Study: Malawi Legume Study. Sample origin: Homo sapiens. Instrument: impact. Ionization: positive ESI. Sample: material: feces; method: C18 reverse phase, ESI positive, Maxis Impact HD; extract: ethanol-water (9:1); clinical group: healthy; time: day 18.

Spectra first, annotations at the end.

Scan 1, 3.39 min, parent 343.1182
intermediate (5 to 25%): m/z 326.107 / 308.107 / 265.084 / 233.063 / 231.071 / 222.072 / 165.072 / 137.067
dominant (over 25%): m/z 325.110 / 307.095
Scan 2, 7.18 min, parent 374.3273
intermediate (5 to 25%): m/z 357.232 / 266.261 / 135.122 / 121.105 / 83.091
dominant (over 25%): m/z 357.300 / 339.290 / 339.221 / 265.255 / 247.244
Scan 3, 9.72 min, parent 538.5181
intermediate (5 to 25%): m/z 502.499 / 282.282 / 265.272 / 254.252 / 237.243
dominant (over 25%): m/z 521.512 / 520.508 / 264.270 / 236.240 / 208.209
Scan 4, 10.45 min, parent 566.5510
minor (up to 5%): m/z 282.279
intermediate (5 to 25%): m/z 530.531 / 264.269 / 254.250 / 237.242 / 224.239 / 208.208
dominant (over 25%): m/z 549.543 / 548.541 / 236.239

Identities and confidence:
1 (343.1182): Composition C19H19O6+; not identified further. Estimated probability 0.93.
Fragment ions: m/z 265.084 C17H13O3+ (C2H6O3 lost); m/z 307.095 C19H15O4+ (2 H2O lost); m/z 325.110 C19H17O5+ (H2O lost)
2 (374.3273): Composition C21H44NO4+; not identified further. This ion alone may not settle the call. Estimated probability 0.97.
Fragment ions: m/z 265.255 C18H33O+ (C3H11NO3 lost); m/z 339.290 C21H39O3+ (H2O + NH3 lost); m/z 357.300 C21H41O4+ (NH3 lost)
3 (538.5181): ceramide; Cer 34:1;O2; C34H67NO3; [M+H]+. Sum composition; the individual chains are not resolved.
Fragment ions: m/z 264.270 C18H34N+; m/z 502.499 C34H64NO+ (2 H2O lost); m/z 520.508 C34H66NO2+ (H2O lost)
4 (566.5510): Ion C36H72NO3+, likely [M+H]+ of C36H71NO3; structure open. Estimated probability 0.96.
Fragment ions: m/z 224.239 C15H30N+; m/z 236.239 C16H30N+; m/z 264.269 C18H34N+; m/z 282.279 C18H36NO+; m/z 530.531 C36H68NO+ (2 H2O lost); m/z 548.541 C36H70NO2+ (H2O lost)
